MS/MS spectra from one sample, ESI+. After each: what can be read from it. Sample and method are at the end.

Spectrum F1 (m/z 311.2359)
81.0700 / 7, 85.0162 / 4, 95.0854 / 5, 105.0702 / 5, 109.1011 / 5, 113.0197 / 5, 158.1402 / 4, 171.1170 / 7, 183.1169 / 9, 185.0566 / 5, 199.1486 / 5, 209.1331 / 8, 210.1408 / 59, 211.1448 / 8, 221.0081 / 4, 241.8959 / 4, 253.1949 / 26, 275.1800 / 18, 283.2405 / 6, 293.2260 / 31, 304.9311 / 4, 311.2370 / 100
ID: Ion formula probably C22H31O+. RT = 276 s.
Peaks: 81.0700 C6H9+ | 95.0854 C7H11+ | 105.0702 C8H9+ | 109.1011 C8H13+ | 171.1170 C13H15+ loss of C9H16O | 183.1169 C14H15+ loss of C8H16O | 199.1486 C15H19+ loss of C7H12O | 209.1331 C16H17+ loss of C6H14O | 210.1408 C16H18+• | 253.1949 C19H25+ loss of C3H6O | 293.2260 C22H29+ loss of H2O | 311.2370 C22H31O+ precursor

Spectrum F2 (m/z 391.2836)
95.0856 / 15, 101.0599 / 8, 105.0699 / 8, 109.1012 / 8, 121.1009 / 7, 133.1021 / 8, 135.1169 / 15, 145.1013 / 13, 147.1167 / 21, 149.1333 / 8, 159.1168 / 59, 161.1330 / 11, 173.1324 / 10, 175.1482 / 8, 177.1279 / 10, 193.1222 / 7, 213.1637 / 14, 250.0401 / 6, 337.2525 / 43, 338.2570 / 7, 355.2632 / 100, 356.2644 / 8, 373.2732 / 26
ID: Composition C24H39O4+; not identified further. Likely class: Steroids and steroid derivatives. RT = 275 s.
Peaks: 95.0856 C7H11+ | 101.0599 C5H9O2+ | 105.0699 C8H9+ | 109.1012 C8H13+ | 121.1009 C9H13+ | 133.1021 C10H13+ | 135.1169 C10H15+ | 145.1013 C11H13+ | 147.1167 C11H15+ | 149.1333 C11H17+ | 159.1168 C12H15+ | 161.1330 C12H17+ | 173.1324 C13H17+ | 175.1482 C13H19+ | 177.1279 C12H17O+ | 193.1222 C12H17O2+ loss of C12H22O2 | 213.1637 C16H21+ loss of C8H18O4 | 337.2525 C24H33O+ loss of 3 H2O | 355.2632 C24H35O2+ loss of 2 H2O | 373.2732 C24H37O3+ loss of H2O

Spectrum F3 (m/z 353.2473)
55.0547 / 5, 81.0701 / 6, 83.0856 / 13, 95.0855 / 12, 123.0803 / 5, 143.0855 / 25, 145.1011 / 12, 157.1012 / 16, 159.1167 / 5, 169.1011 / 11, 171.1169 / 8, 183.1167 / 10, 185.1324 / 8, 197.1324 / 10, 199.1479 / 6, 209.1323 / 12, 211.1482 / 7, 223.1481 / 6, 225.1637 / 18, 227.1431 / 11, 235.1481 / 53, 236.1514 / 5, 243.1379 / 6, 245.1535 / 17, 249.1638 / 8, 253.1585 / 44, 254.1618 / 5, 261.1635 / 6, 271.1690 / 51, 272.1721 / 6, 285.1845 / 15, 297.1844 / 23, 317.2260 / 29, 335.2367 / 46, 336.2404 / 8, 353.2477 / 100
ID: Composition C24H33O2+; not identified further. Likely class: Steroids and steroid derivatives. RT = 277 s.
Peaks: 55.0547 C4H7+ | 81.0701 C6H9+ | 83.0856 C6H11+ | 95.0855 C7H11+ | 123.0803 C8H11O+ | 143.0855 C11H11+ | 145.1011 C11H13+ | 157.1012 C12H13+ loss of C12H20O2 | 159.1167 C12H15+ loss of C12H18O2 | 169.1011 C13H13+ loss of C11H20O2 | 171.1169 C13H15+ loss of C11H18O2 | 183.1167 C14H15+ loss of C10H18O2 | 185.1324 C14H17+ loss of C10H16O2 | 197.1324 C15H17+ loss of C9H16O2 | 199.1479 C15H19+ loss of C9H14O2 | 209.1323 C16H17+ loss of C8H16O2 | 211.1482 C16H19+ loss of C8H14O2 | 223.1481 C17H19+ loss of C7H14O2 | 225.1637 C17H21+ loss of C7H12O2 | 227.1431 C16H19O+ loss of C8H14O | 235.1481 C18H19+ loss of C6H14O2 | 243.1379 C16H19O2+ loss of C8H14 | 245.1535 C16H21O2+ loss of C8H12 | 249.1638 C19H21+ loss of C5H12O2 | 253.1585 C18H21O+ loss of C6H12O | 271.1690 C18H23O2+ loss of C6H10 | 285.1845 C19H25O2+ loss of C5H8 | 297.1844 C20H25O2+ loss of C4H8 | 317.2260 C24H29+ loss of 2 H2O | 335.2367 C24H31O+ loss of H2O | 353.2477 C24H33O2+ precursor

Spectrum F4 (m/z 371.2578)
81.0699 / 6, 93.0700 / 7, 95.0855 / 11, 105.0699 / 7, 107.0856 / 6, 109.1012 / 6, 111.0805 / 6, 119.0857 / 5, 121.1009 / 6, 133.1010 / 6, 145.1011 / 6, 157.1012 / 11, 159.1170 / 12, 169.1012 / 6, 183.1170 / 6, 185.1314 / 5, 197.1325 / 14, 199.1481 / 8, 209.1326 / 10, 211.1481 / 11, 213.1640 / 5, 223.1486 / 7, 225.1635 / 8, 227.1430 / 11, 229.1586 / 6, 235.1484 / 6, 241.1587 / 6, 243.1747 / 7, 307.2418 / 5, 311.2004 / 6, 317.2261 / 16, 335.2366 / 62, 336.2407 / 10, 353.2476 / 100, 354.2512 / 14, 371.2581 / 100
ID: Composition C24H35O3+; not identified further. Likely class: Steroids and steroid derivatives. RT = 277 s.
Peaks: 81.0699 C6H9+ | 93.0700 C7H9+ | 95.0855 C7H11+ | 105.0699 C8H9+ | 107.0856 C8H11+ | 109.1012 C8H13+ | 111.0805 C7H11O+ | 119.0857 C9H11+ | 121.1009 C9H13+ | 133.1010 C10H13+ | 145.1011 C11H13+ | 157.1012 C12H13+ | 159.1170 C12H15+ | 169.1012 C13H13+ | 183.1170 C14H15+ loss of C10H20O3 | 197.1325 C15H17+ loss of C9H18O3 | 199.1481 C15H19+ loss of C9H16O3 | 209.1326 C16H17+ loss of C8H18O3 | 211.1481 C16H19+ loss of C8H16O3 | 213.1640 C16H21+ loss of C8H14O3 | 223.1486 C17H19+ loss of C7H16O3 | 225.1635 C17H21+ loss of C7H14O3 | 227.1430 C16H19O+ loss of C8H16O2 | 229.1586 C16H21O+ loss of C8H14O2 | 241.1587 C17H21O+ loss of C7H14O2 | 243.1747 C17H23O+ loss of C7H12O2 | 307.2418 C23H31+ loss of CH2O2 + H2O | 311.2004 C21H27O2+ loss of C3H8O | 317.2261 C24H29+ loss of 3 H2O | 335.2366 C24H31O+ loss of 2 H2O | 353.2476 C24H33O2+ loss of H2O | 371.2581 C24H35O3+ precursor

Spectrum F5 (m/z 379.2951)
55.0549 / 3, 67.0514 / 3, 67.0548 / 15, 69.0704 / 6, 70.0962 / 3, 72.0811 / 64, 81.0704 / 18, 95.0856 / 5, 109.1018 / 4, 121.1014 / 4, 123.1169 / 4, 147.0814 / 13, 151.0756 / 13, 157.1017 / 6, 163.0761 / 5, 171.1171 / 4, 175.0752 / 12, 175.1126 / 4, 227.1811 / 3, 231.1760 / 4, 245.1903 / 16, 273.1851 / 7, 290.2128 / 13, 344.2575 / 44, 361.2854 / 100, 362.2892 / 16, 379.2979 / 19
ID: C22H39N2O3+; most likely C22H38N2O3 as [M+H]+. No structure assigned. RT = 276 s.
Peaks: 67.0548 C5H7+ | 69.0704 C5H9+ | 72.0811 C4H10N+ | 81.0704 C6H9+ | 95.0856 C7H11+ | 151.0756 C9H11O2+ | 157.1017 C12H13+ | 163.0761 C10H11O2+ | 171.1171 C13H15+ | 175.0752 C11H11O2+ | 175.1126 C12H15O+ | 245.1903 C17H25O+ loss of C5H14N2O2 | 344.2575 C22H34NO2+ loss of H2O + NH3 | 361.2854 C22H37N2O2+ loss of H2O | 379.2979 C22H39N2O3+ precursor

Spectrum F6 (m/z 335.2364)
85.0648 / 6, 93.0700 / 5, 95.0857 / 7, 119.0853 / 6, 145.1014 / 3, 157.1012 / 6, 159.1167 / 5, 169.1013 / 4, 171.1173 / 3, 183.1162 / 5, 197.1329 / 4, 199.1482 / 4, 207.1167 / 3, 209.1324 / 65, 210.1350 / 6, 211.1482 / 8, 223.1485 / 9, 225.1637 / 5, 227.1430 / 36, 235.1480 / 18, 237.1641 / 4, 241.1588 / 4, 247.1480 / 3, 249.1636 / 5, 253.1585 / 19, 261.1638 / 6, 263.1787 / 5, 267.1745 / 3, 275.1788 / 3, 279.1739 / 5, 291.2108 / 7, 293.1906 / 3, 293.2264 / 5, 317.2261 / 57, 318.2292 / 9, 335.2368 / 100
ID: Ion formula probably C24H31O+. RT = 277 s.
Peaks: 85.0648 C5H9O+ | 93.0700 C7H9+ | 95.0857 C7H11+ | 119.0853 C9H11+ | 145.1014 C11H13+ loss of C13H18O | 157.1012 C12H13+ loss of C12H18O | 159.1167 C12H15+ loss of C12H16O | 169.1013 C13H13+ loss of C11H18O | 171.1173 C13H15+ loss of C11H16O | 183.1162 C14H15+ loss of C10H16O | 197.1329 C15H17+ loss of C9H14O | 199.1482 C15H19+ loss of C9H12O | 207.1167 C16H15+ loss of C8H16O | 209.1324 C16H17+ loss of C8H14O | 211.1482 C16H19+ loss of C8H12O | 223.1485 C17H19+ loss of C7H12O | 225.1637 C17H21+ loss of C7H10O | 227.1430 C16H19O+ loss of C8H12 | 235.1480 C18H19+ loss of C6H12O | 237.1641 C18H21+ loss of C6H10O | 241.1588 C17H21O+ loss of C7H10 | 247.1480 C19H19+ loss of C5H12O | 249.1636 C19H21+ loss of C5H10O | 253.1585 C18H21O+ loss of C6H10 | 261.1638 C20H21+ loss of C4H10O | 263.1787 C20H23+ loss of C4H8O | 267.1745 C19H23O+ loss of C5H8 | 275.1788 C21H23+ loss of C3H8O | 279.1739 C20H23O+ loss of C4H8 | 291.2108 C22H27+ loss of C2H4O | 293.1906 C21H25O+ loss of C3H6 | 293.2264 C22H29+ loss of C2H2O | 317.2261 C24H29+ loss of H2O | 335.2368 C24H31O+ precursor

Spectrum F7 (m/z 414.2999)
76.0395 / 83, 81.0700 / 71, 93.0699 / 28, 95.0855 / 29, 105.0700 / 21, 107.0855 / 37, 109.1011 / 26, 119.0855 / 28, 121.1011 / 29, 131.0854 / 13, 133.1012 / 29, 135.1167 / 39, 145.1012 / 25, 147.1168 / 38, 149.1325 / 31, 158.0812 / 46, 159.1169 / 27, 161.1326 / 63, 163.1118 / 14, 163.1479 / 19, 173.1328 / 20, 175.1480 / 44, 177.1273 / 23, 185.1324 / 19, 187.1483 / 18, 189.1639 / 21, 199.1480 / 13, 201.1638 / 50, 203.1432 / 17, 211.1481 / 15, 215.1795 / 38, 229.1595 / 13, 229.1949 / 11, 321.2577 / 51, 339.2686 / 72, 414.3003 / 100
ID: Composition C26H40NO3+; not identified further. Likely class: Steroids and steroid derivatives. RT = 274 s.
Peaks: 76.0395 C2H6NO2+ | 81.0700 C6H9+ | 93.0699 C7H9+ | 95.0855 C7H11+ | 105.0700 C8H9+ | 107.0855 C8H11+ | 109.1011 C8H13+ | 119.0855 C9H11+ | 121.1011 C9H13+ | 131.0854 C10H11+ | 133.1012 C10H13+ | 135.1167 C10H15+ | 145.1012 C11H13+ | 147.1168 C11H15+ | 149.1325 C11H17+ | 158.0812 C7H12NO3+ | 159.1169 C12H15+ | 161.1326 C12H17+ | 163.1118 C11H15O+ | 163.1479 C12H19+ | 173.1328 C13H17+ | 175.1480 C13H19+ | 177.1273 C12H17O+ | 185.1324 C14H17+ | 187.1483 C14H19+ | 189.1639 C14H21+ | 199.1480 C15H19+ | 201.1638 C15H21+ | 203.1432 C14H19O+ | 211.1481 C16H19+ | 215.1795 C16H23+ loss of C10H17NO3 | 229.1595 C16H21O+ loss of C10H19NO2 | 229.1949 C17H25+ loss of C9H15NO3 | 321.2577 C24H33+ loss of C2H7NO3 | 339.2686 C24H35O+ loss of C2H5NO2 | 414.3003 C26H40NO3+ precursor

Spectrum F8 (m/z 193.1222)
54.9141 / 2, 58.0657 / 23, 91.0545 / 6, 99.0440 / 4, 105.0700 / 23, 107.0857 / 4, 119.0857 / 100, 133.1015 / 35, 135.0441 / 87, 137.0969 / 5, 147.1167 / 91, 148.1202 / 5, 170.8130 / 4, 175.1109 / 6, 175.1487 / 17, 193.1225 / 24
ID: Composition C12H17O2+; not identified further. RT = 276 s.
Peaks: 91.0545 C7H7+ loss of C5H10O2 | 105.0700 C8H9+ loss of C4H8O2 | 119.0857 C9H11+ loss of C3H6O2 | 133.1015 C10H13+ loss of C2H4O2 | 135.0441 C8H7O2+ loss of C4H10 | 137.0969 C9H13O+ loss of C3H4O | 147.1167 C11H15+ loss of CH2O2 | 175.1109 C12H15O+ loss of H2O | 193.1225 C12H17O2+ precursor

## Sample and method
Organism or sample type: Rattus
Acquired on: Q Exactive
Preparation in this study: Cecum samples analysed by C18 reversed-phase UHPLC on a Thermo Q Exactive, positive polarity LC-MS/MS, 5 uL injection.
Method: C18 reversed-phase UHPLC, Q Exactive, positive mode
Material: cecum
Data set: SEED - Rat Cecum
Repository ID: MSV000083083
